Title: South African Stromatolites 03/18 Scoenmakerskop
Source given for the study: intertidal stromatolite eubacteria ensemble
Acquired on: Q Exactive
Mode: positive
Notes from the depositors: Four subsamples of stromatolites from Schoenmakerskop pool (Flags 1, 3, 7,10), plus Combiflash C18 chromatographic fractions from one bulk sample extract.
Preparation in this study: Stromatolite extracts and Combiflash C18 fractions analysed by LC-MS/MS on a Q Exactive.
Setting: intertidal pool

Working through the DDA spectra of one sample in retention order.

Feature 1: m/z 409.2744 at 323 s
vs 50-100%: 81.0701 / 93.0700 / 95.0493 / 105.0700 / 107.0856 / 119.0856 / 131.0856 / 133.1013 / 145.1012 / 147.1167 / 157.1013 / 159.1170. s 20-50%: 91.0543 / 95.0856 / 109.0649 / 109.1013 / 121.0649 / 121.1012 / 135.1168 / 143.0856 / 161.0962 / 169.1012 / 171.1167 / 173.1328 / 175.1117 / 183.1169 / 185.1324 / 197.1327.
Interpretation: Ion formula C27H37O3+; adduct and structure open.
Fragment ions: 81.0701 C6H9+; 91.0543 C7H7+; 93.0700 C7H9+; 95.0493 C6H7O+; 95.0856 C7H11+; 105.0700 C8H9+; 107.0856 C8H11+; 109.0649 C7H9O+; 109.1013 C8H13+; 119.0856 C9H11+; 121.0649 C8H9O+; 121.1012 C9H13+; 131.0856 C10H11+; 133.1013 C10H13+; 135.1168 C10H15+; 143.0856 C11H11+; 145.1012 C11H13+; 147.1167 C11H15+; 157.1013 C12H13+; 159.1170 C12H15+; 161.0962 C11H13O+; 169.1012 C13H13+; 171.1167 C13H15+; 173.1328 C13H17+; 175.1117 C12H15O+; 183.1169 C14H15+; 185.1324 C14H17+; 197.1327 C15H17+

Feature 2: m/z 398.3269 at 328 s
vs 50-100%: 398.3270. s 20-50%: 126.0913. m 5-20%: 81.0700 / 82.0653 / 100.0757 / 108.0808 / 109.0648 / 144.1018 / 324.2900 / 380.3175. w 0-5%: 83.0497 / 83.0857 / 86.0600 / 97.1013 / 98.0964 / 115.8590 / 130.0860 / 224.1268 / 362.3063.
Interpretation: Ion formula C23H44NO4+; adduct and structure open.
Fragment ions: 81.0700 C6H9+; 82.0653 C5H8N+; 83.0497 C5H7O+; 83.0857 C6H11+; 86.0600 C4H8NO+; 97.1013 C7H13+; 98.0964 C6H12N+; 100.0757 C5H10NO+; 108.0808 C7H10N+; 109.0648 C7H9O+; 126.0913 C7H12NO+; 130.0860 C6H12NO2+; 144.1018 C7H14NO2+; 324.2900 C20H38NO2+ loss of C3H6O2; 362.3063 C23H40NO2+ loss of 2 H2O; 380.3175 C23H42NO3+ loss of H2O; 398.3270 C23H44NO4+ (precursor)

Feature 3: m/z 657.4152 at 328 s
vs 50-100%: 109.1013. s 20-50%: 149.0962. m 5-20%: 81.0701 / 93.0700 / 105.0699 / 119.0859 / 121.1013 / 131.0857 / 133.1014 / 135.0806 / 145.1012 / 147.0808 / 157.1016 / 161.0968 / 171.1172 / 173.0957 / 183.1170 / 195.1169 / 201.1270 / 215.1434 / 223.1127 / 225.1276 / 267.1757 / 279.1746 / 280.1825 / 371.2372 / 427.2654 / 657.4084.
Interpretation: Ion formula C42H57O6+; adduct and structure open.
Possible structures (probability): CC(=O)OC1CC(C)(C)C(=C=CC(=CC=CC(C)=CC=CC=C(C)C=CC=C(C)C(=O)CC23OC2(C)CC(O)CC3(C)C)CO)C(C)(O)C1 as [M+H-H2O]+ 0.23; CC(=O)OC1CC(C)(C)C(=C=CC(C)=CC=CC(C)=CC=CC=C(C)C=CC=C(C#CC23OC2(C)CC(O)CC3(C)C)CO)C(C)(O)C1 as [M+H]+ 0.04; something else 0.73
Fragment ions: 81.0701 C6H9+; 93.0700 C7H9+; 105.0699 C8H9+; 109.1013 C8H13+; 119.0859 C9H11+; 121.1013 C9H13+; 131.0857 C10H11+; 133.1014 C10H13+; 135.0806 C9H11O+; 145.1012 C11H13+; 147.0808 C10H11O+; 149.0962 C10H13O+; 157.1016 C12H13+; 161.0968 C11H13O+; 171.1172 C13H15+; 173.0957 C12H13O+; 183.1170 C14H15+; 195.1169 C15H15+; 201.1270 C14H17O+; 215.1434 C15H19O+; 223.1127 C16H15O+; 225.1276 C16H17O+; 267.1757 C19H23O+; 279.1746 C20H23O+; 371.2372 C27H31O+; 427.2654 C30H35O2+; 657.4084 C42H57O6+ (precursor)

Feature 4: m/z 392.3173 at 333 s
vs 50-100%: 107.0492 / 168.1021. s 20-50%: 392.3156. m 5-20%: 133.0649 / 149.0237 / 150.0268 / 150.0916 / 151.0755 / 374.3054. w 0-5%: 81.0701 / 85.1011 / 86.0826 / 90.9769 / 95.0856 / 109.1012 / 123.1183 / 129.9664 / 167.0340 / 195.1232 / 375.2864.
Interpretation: C24H42NO3+; most likely C24H41NO3 as [M+H]+. No structure assigned. Likely class: Benzene and substituted derivatives.
Possible structures for C24H41NO3 [M+H]+ (probability): CCCCCCCCCCCCCCC(=O)NC(CO)Cc1ccc(O)cc1 (in silico) 0.16; something else 0.84
Fragment ions: 95.0856 C7H11+; 107.0492 C7H7O+; 133.0649 C9H9O+; 149.0237 C8H5O3+; 150.0916 C9H12NO+; 151.0755 C9H11O2+; 168.1021 C9H14NO2+; 374.3054 C24H40NO2+ loss of H2O; 392.3156 C24H42NO3+ (precursor)

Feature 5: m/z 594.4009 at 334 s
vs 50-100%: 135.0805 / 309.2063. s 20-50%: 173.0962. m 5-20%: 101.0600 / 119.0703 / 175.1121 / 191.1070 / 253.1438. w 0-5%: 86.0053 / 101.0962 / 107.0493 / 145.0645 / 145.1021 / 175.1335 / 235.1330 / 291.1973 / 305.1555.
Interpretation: C33H56NO8+; most likely C33H52O8 as [M+NH4]+. No structure assigned. Likely class: Benzene and substituted derivatives.
Possible structures for C33H52O8 [M+NH4]+ (probability): CCCCOCCOCC(O)COc1ccc(C(C)(C)c2ccc(OCC(O)COCCOCCCC)cc2)cc1 (in silico) 0.21; something else 0.79
Fragment ions: 101.0600 C5H9O2+; 101.0962 C6H13O+; 119.0703 C5H11O3+; 135.0805 C9H11O+; 173.0962 C12H13O+; 175.1121 C12H15O+; 191.1070 C12H15O2+; 235.1330 C14H19O3+; 253.1438 C14H21O4+; 309.2063 C18H29O4+

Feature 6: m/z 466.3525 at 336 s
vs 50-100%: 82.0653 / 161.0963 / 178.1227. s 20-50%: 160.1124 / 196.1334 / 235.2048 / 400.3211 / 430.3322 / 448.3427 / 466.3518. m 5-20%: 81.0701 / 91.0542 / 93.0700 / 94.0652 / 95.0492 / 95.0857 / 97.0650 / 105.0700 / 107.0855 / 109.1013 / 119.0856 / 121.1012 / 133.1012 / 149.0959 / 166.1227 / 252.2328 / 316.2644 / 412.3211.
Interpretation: C27H48NO5+; most likely C27H47NO5 as [M+H]+. No structure assigned.
Fragment ions: 81.0701 C6H9+; 82.0653 C5H8N+; 91.0542 C7H7+; 93.0700 C7H9+; 94.0652 C6H8N+; 95.0492 C6H7O+; 95.0857 C7H11+; 97.0650 C6H9O+; 105.0700 C8H9+; 107.0855 C8H11+; 109.1013 C8H13+; 119.0856 C9H11+; 121.1012 C9H13+; 133.1012 C10H13+; 149.0959 C10H13O+; 160.1124 C11H14N+; 161.0963 C11H13O+; 166.1227 C10H16NO+; 178.1227 C11H16NO+; 196.1334 C11H18NO2+; 252.2328 C16H30NO+; 316.2644 C21H34NO+ loss of C6H14O4; 400.3211 C26H42NO2+ loss of CH6O3; 412.3211 C27H42NO2+ loss of 3 H2O; 430.3322 C27H44NO3+ loss of 2 H2O; 448.3427 C27H46NO4+ loss of H2O; 466.3518 C27H48NO5+ (precursor)

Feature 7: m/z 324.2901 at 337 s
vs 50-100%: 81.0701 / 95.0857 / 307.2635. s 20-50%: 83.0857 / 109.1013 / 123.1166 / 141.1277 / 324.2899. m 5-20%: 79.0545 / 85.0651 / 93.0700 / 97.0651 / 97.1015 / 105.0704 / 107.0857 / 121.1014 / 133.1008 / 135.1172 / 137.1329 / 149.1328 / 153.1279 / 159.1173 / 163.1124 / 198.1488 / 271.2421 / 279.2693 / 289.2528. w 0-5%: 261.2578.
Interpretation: Ion formula C20H38NO2+; adduct and structure open.
Fragment ions: 79.0545 C6H7+; 81.0701 C6H9+; 83.0857 C6H11+; 85.0651 C5H9O+; 93.0700 C7H9+; 95.0857 C7H11+; 97.0651 C6H9O+; 97.1015 C7H13+; 105.0704 C8H9+; 107.0857 C8H11+; 109.1013 C8H13+; 121.1014 C9H13+; 123.1166 C9H15+; 133.1008 C10H13+ loss of C10H25NO2; 135.1172 C10H15+ loss of C10H23NO2; 137.1329 C10H17+ loss of C10H21NO2; 141.1277 C9H17O+ loss of C11H21NO; 149.1328 C11H17+ loss of C9H21NO2; 153.1279 C10H17O+ loss of C10H21NO; 159.1173 C12H15+ loss of C8H23NO2; 163.1124 C11H15O+ loss of C9H23NO; 198.1488 C11H20NO2+ loss of C9H18; 261.2578 C19H33+ loss of CH5NO2; 271.2421 C20H31+ loss of 2 H2O + NH3; 279.2693 C19H35O+ loss of CH3NO; 289.2528 C20H33O+ loss of H2O + NH3; 307.2635 C20H35O2+ loss of NH3; 324.2899 C20H38NO2+ (precursor)

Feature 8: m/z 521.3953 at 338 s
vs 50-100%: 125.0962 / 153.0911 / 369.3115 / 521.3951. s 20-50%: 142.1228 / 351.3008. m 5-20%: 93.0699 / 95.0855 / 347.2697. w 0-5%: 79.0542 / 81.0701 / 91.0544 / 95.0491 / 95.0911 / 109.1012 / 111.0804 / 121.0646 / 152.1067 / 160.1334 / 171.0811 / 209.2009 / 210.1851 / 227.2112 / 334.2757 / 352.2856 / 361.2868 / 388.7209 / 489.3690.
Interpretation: Ion formula C30H53N2O5+; adduct and structure open.
Fragment ions: 93.0699 C7H9+; 95.0855 C7H11+; 125.0962 C8H13O+; 142.1228 C8H16NO+; 153.0911 C9H13O2+; 347.2697 C21H35N2O2+ loss of C9H18O3; 351.3008 C21H39N2O2+ loss of C9H14O3; 369.3115 C21H41N2O3+ loss of C9H12O2; 521.3951 C30H53N2O5+ (precursor)

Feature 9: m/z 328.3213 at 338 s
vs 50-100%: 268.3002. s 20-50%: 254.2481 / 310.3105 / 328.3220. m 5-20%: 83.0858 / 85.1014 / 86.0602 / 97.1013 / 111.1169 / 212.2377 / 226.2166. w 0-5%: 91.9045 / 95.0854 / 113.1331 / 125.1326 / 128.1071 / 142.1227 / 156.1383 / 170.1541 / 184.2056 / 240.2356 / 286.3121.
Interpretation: Level 3: related to the [M+H]+ ion of N-(10-hydroxy-10-methylundecyl)acetamide, CC(=O)NCCCCCCCCCC(C)(C)O, with +C6H12 (+84.0939 Da). Likely C20H41NO2, observed as [M+H]+. Treat the relationship as a lead only.
Fragment ions: 83.0858 C6H11+; 85.1014 C6H13+; 97.1013 C7H13+; 111.1169 C8H15+; 128.1071 C7H14NO+; 142.1227 C8H16NO+ loss of C12H26O; 156.1383 C9H18NO+ loss of C11H24O; 170.1541 C10H20NO+ loss of C10H22O; 184.2056 C12H26N+ loss of C8H16O2; 226.2166 C14H28NO+ loss of C6H14O; 254.2481 C16H32NO+ loss of C4H10O; 268.3002 C18H38N+ loss of C2H4O2; 310.3105 C20H40NO+ loss of H2O; 328.3220 C20H42NO2+ (precursor)

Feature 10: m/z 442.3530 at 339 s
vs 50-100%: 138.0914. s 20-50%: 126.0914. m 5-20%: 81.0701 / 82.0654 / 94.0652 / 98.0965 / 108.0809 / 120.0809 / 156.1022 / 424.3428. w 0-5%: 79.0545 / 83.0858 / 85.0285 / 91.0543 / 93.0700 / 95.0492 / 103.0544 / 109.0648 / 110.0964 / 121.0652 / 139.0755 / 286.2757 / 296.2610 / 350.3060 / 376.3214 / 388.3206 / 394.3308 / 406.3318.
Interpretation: C25H48NO5+; most likely C25H47NO5 as [M+H]+. No structure assigned.
Fragment ions: 81.0701 C6H9+; 82.0654 C5H8N+; 83.0858 C6H11+; 94.0652 C6H8N+; 98.0965 C6H12N+; 108.0809 C7H10N+; 120.0809 C8H10N+; 126.0914 C7H12NO+; 138.0914 C8H12NO+; 156.1022 C8H14NO2+; 394.3308 C24H44NO3+ loss of CH4O2; 406.3318 C25H44NO3+ loss of 2 H2O; 424.3428 C25H46NO4+ loss of H2O

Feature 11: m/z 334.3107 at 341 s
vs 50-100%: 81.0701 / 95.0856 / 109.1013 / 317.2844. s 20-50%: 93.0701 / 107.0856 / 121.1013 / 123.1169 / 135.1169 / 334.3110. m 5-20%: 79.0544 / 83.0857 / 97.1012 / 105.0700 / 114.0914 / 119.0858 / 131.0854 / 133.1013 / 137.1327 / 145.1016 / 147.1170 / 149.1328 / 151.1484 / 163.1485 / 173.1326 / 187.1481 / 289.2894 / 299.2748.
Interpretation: Ion formula C22H40NO+; adduct and structure open.
Fragment ions: 79.0544 C6H7+; 81.0701 C6H9+; 83.0857 C6H11+; 93.0701 C7H9+; 95.0856 C7H11+; 97.1012 C7H13+; 105.0700 C8H9+; 107.0856 C8H11+; 109.1013 C8H13+; 114.0914 C6H12NO+; 119.0858 C9H11+; 121.1013 C9H13+; 123.1169 C9H15+; 131.0854 C10H11+; 133.1013 C10H13+; 135.1169 C10H15+ loss of C12H25NO; 137.1327 C10H17+ loss of C12H23NO; 145.1016 C11H13+ loss of C11H27NO; 147.1170 C11H15+ loss of C11H25NO; 149.1328 C11H17+ loss of C11H23NO; 151.1484 C11H19+ loss of C11H21NO; 163.1485 C12H19+ loss of C10H21NO; 173.1326 C13H17+ loss of C9H23NO; 289.2894 C21H37+ loss of CH3NO; 299.2748 C22H35+ loss of H2O + NH3; 317.2844 C22H37O+ loss of NH3; 334.3110 C22H40NO+ (precursor)

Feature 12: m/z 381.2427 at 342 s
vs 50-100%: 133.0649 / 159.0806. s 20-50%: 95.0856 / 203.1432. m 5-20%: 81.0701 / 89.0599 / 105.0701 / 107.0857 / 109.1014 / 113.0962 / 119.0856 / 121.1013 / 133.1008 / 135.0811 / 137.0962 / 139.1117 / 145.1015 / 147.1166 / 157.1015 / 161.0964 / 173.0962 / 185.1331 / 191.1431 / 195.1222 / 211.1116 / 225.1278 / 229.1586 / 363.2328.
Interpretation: Ion formula C25H33O3+; adduct and structure open.
Fragment ions: 81.0701 C6H9+; 95.0856 C7H11+; 105.0701 C8H9+; 107.0857 C8H11+; 109.1014 C8H13+; 113.0962 C7H13O+; 119.0856 C9H11+; 121.1013 C9H13+; 133.0649 C9H9O+; 133.1008 C10H13+; 135.0811 C9H11O+; 137.0962 C9H13O+; 139.1117 C9H15O+; 145.1015 C11H13+; 147.1166 C11H15+; 157.1015 C12H13+; 159.0806 C11H11O+; 161.0964 C11H13O+; 173.0962 C12H13O+; 185.1331 C14H17+ loss of C11H16O3; 191.1431 C13H19O+ loss of C12H14O2; 203.1432 C14H19O+ loss of C11H14O2; 211.1116 C15H15O+ loss of C10H18O2; 225.1278 C16H17O+ loss of C9H16O2; 229.1586 C16H21O+ loss of C9H12O2; 363.2328 C25H31O2+ loss of H2O

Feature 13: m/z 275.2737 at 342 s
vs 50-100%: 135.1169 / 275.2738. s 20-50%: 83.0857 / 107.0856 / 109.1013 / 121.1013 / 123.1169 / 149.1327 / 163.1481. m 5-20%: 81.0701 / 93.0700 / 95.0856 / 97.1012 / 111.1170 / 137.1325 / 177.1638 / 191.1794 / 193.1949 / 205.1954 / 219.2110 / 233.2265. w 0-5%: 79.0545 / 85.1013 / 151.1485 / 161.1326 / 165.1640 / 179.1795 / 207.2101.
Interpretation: Ion formula C20H35+; adduct and structure open. Likely class: Unsaturated hydrocarbons.
Fragment ions: 81.0701 C6H9+ loss of C14H26; 83.0857 C6H11+ loss of C14H24; 85.1013 C6H13+ loss of C14H22; 93.0700 C7H9+ loss of C13H26; 95.0856 C7H11+ loss of C13H24; 97.1012 C7H13+ loss of C13H22; 107.0856 C8H11+ loss of C12H24; 109.1013 C8H13+ loss of C12H22; 111.1170 C8H15+ loss of C12H20; 121.1013 C9H13+ loss of C11H22; 123.1169 C9H15+ loss of C11H20; 135.1169 C10H15+ loss of C10H20; 137.1325 C10H17+ loss of C10H18; 149.1327 C11H17+ loss of C9H18; 163.1481 C12H19+ loss of C8H16; 177.1638 C13H21+ loss of C7H14; 179.1795 C13H23+ loss of C7H12; 191.1794 C14H23+ loss of C6H12; 193.1949 C14H25+ loss of C6H10; 205.1954 C15H25+ loss of C5H10; 219.2110 C16H27+ loss of C4H8; 233.2265 C17H29+ loss of C3H6; 275.2738 C20H35+ (precursor)

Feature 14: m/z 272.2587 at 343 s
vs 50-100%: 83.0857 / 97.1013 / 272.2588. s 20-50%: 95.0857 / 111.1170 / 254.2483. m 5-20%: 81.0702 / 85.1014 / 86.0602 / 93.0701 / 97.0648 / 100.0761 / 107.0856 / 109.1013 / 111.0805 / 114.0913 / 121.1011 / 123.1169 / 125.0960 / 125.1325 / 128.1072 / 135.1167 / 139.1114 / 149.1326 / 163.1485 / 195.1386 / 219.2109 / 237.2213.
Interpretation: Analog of 16-hydroxypalmitic acid (O=C(O)CCCCCCCCCCCCCCCO); mass difference -0.9840, +HN -O. So [M+H]+ of C16H33NO2. The link is tentative.
Fragment ions: 81.0702 C6H9+ loss of C10H25NO2; 83.0857 C6H11+ loss of C10H23NO2; 85.1014 C6H13+ loss of C10H21NO2; 93.0701 C7H9+ loss of C9H25NO2; 95.0857 C7H11+ loss of C9H23NO2; 97.0648 C6H9O+ loss of C10H25NO; 97.1013 C7H13+ loss of C9H21NO2; 100.0761 C5H10NO+ loss of C11H24O; 107.0856 C8H11+ loss of C8H23NO2; 109.1013 C8H13+ loss of C8H21NO2; 111.0805 C7H11O+ loss of C9H23NO; 111.1170 C8H15+ loss of C8H19NO2; 114.0913 C6H12NO+ loss of C10H22O; 121.1011 C9H13+ loss of C7H21NO2; 123.1169 C9H15+ loss of C7H19NO2; 125.0960 C8H13O+ loss of C8H21NO; 125.1325 C9H17+ loss of C7H17NO2; 128.1072 C7H14NO+ loss of C9H20O; 135.1167 C10H15+ loss of C6H19NO2; 139.1114 C9H15O+ loss of C7H19NO; 149.1326 C11H17+ loss of C5H17NO2; 219.2109 C16H27+ loss of 2 H2O + NH3; 237.2213 C16H29O+ loss of H2O + NH3; 254.2483 C16H32NO+ loss of H2O; 272.2588 C16H34NO2+ (precursor)

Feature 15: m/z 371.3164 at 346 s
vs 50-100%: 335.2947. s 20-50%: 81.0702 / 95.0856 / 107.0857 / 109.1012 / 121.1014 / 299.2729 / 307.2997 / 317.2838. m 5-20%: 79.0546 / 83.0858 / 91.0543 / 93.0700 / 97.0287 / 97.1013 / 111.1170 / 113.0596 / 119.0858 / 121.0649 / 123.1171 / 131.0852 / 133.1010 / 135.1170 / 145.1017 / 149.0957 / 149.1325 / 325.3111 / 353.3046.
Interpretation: C22H43O4+; most likely C22H42O4 as [M+H]+. No structure assigned.
Fragment ions: 79.0546 C6H7+; 81.0702 C6H9+; 83.0858 C6H11+; 91.0543 C7H7+; 93.0700 C7H9+; 95.0856 C7H11+; 97.0287 C5H5O2+; 97.1013 C7H13+; 107.0857 C8H11+; 109.1012 C8H13+; 111.1170 C8H15+; 113.0596 C6H9O2+; 119.0858 C9H11+; 121.0649 C8H9O+; 121.1014 C9H13+; 123.1171 C9H15+; 131.0852 C10H11+; 133.1010 C10H13+; 135.1170 C10H15+; 145.1017 C11H13+; 149.0957 C10H13O+; 149.1325 C11H17+; 299.2729 C22H35+ loss of H8O4; 307.2997 C21H39O+ loss of CH2O2 + H2O; 317.2838 C22H37O+ loss of 3 H2O; 325.3111 C21H41O2+ loss of CH2O2; 335.2947 C22H39O2+ loss of 2 H2O; 353.3046 C22H41O3+ loss of H2O

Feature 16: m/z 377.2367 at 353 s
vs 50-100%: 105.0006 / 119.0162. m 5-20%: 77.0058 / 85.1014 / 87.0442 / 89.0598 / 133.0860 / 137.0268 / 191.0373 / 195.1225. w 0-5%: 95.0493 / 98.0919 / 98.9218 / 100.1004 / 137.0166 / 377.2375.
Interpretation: C19H37O5S+; most likely C19H36O5S as [M+H]+. No structure assigned. Likely class: Carboxylic acids and derivatives.
Fragment ions: 77.0058 C2H5OS+; 85.1014 C6H13+; 87.0442 C4H7O2+; 105.0006 C3H5O2S+; 119.0162 C4H7O2S+; 137.0268 C4H9O3S+; 191.0373 C7H11O4S+ loss of C12H26O; 195.1225 C8H19O5+ loss of C11H18S; 377.2375 C19H37O5S+ (precursor)

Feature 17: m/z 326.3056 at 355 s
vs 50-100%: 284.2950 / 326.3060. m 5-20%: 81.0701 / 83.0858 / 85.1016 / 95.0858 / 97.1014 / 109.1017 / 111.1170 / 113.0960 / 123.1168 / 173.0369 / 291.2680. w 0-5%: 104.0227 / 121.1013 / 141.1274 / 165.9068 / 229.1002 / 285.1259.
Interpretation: Ion formula probably C20H40NO2+. This ion alone may not settle the call.
Fragment ions: 81.0701 C6H9+; 83.0858 C6H11+; 85.1016 C6H13+; 95.0858 C7H11+; 97.1014 C7H13+; 109.1017 C8H13+; 111.1170 C8H15+; 113.0960 C7H13O+; 123.1168 C9H15+; 141.1274 C9H17O+ loss of C11H23NO; 284.2950 C18H38NO+ loss of C2H2O; 291.2680 C20H35O+ loss of H2O + NH3; 326.3060 C20H40NO2+ (precursor)

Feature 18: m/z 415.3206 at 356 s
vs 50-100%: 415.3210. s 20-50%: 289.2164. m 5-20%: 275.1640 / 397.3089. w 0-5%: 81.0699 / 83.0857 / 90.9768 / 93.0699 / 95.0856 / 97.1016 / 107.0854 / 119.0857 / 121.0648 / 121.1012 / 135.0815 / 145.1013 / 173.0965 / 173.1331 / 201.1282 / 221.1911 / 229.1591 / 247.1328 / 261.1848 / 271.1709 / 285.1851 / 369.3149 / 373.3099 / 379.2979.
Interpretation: Ion formula C27H43O3+; adduct and structure open.
Fragment ions: 81.0699 C6H9+; 83.0857 C6H11+; 93.0699 C7H9+; 95.0856 C7H11+; 97.1016 C7H13+; 107.0854 C8H11+; 119.0857 C9H11+; 121.0648 C8H9O+; 121.1012 C9H13+; 135.0815 C9H11O+; 145.1013 C11H13+; 173.0965 C12H13O+; 173.1331 C13H17+; 201.1282 C14H17O+; 221.1911 C15H25O+ loss of C12H18O2; 229.1591 C16H21O+ loss of C11H22O2; 247.1328 C15H19O3+ loss of C12H24; 261.1848 C17H25O2+ loss of C10H18O; 275.1640 C17H23O3+ loss of C10H20; 285.1851 C19H25O2+ loss of C8H18O; 289.2164 C19H29O2+ loss of C8H14O; 369.3149 C26H41O+ loss of CH2O2; 373.3099 C25H41O2+ loss of C2H2O; 415.3210 C27H43O3+ (precursor)

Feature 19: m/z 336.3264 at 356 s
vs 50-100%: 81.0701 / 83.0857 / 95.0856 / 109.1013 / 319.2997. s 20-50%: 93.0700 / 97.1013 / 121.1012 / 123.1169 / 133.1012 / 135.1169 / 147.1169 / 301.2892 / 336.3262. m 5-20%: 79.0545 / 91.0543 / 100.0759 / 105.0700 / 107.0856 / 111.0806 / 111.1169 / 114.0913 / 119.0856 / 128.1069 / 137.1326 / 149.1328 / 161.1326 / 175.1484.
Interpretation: Ion formula C22H42NO+; adduct and structure open.
Fragment ions: 79.0545 C6H7+; 81.0701 C6H9+; 83.0857 C6H11+; 91.0543 C7H7+; 93.0700 C7H9+; 95.0856 C7H11+; 97.1013 C7H13+; 100.0759 C5H10NO+; 105.0700 C8H9+; 107.0856 C8H11+; 109.1013 C8H13+; 111.0806 C7H11O+; 111.1169 C8H15+; 114.0913 C6H12NO+; 119.0856 C9H11+; 121.1012 C9H13+; 123.1169 C9H15+; 128.1069 C7H14NO+; 133.1012 C10H13+; 135.1169 C10H15+; 137.1326 C10H17+ loss of C12H25NO; 147.1169 C11H15+ loss of C11H27NO; 149.1328 C11H17+ loss of C11H25NO; 161.1326 C12H17+ loss of C10H25NO; 175.1484 C13H19+ loss of C9H23NO; 301.2892 C22H37+ loss of H2O + NH3; 319.2997 C22H39O+ loss of NH3; 336.3262 C22H42NO+ (precursor)

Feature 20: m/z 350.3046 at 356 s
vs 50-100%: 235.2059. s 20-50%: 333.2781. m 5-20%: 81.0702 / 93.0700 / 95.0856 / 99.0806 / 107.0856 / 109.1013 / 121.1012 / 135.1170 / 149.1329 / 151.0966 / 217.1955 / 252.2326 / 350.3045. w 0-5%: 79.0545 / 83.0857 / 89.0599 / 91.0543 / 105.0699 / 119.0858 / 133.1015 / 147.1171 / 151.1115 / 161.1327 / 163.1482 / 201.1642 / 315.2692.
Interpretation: Ion formula C22H40NO2+; adduct and structure open.
Fragment ions: 79.0545 C6H7+; 81.0702 C6H9+; 93.0700 C7H9+; 95.0856 C7H11+; 99.0806 C6H11O+; 107.0856 C8H11+; 109.1013 C8H13+; 121.1012 C9H13+; 135.1170 C10H15+; 147.1171 C11H15+; 149.1329 C11H17+; 217.1955 C16H25+ loss of C6H15NO2; 235.2059 C16H27O+ loss of C6H13NO; 252.2326 C16H30NO+ loss of C6H10O; 333.2781 C22H37O2+ loss of NH3; 350.3045 C22H40NO2+ (precursor)

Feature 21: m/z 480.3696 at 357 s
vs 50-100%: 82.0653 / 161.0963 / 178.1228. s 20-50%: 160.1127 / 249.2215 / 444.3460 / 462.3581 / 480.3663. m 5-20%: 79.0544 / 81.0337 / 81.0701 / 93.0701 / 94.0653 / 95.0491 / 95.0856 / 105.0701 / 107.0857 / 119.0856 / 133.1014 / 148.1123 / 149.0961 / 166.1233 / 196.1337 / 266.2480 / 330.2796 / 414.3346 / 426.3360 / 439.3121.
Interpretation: Ion formula probably C28H50NO5+.
Fragment ions: 79.0544 C6H7+; 81.0337 C5H5O+; 81.0701 C6H9+; 82.0653 C5H8N+; 93.0701 C7H9+; 94.0653 C6H8N+; 95.0491 C6H7O+; 95.0856 C7H11+; 105.0701 C8H9+; 107.0857 C8H11+; 119.0856 C9H11+; 133.1014 C10H13+; 148.1123 C10H14N+; 149.0961 C10H13O+; 160.1127 C11H14N+; 161.0963 C11H13O+; 166.1233 C10H16NO+; 178.1228 C11H16NO+; 196.1337 C11H18NO2+; 249.2215 C17H29O+; 266.2480 C17H32NO+; 330.2796 C22H36NO+ loss of C6H14O4; 426.3360 C28H44NO2+ loss of 3 H2O; 444.3460 C28H46NO3+ loss of 2 H2O; 462.3581 C28H48NO4+ loss of H2O; 480.3663 C28H50NO5+ (precursor)

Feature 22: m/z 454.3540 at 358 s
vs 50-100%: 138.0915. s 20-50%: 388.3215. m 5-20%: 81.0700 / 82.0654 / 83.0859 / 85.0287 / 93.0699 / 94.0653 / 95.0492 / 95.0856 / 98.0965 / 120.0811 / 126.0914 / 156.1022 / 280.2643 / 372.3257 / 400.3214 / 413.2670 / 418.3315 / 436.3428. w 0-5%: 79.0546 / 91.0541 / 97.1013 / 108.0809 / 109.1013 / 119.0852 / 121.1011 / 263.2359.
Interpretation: Ion formula C26H48NO5+; adduct and structure open.
Fragment ions: 79.0546 C6H7+; 81.0700 C6H9+; 82.0654 C5H8N+; 83.0859 C6H11+; 85.0287 C4H5O2+; 91.0541 C7H7+; 93.0699 C7H9+; 94.0653 C6H8N+; 95.0492 C6H7O+; 95.0856 C7H11+; 98.0965 C6H12N+; 119.0852 C9H11+; 120.0811 C8H10N+; 121.1011 C9H13+; 126.0914 C7H12NO+; 138.0915 C8H12NO+; 156.1022 C8H14NO2+; 280.2643 C18H34NO+ loss of C8H14O4; 372.3257 C25H42NO+ loss of CH6O4; 388.3215 C25H42NO2+ loss of CH6O3; 400.3214 C26H42NO2+ loss of 3 H2O; 418.3315 C26H44NO3+ loss of 2 H2O; 436.3428 C26H46NO4+ loss of H2O
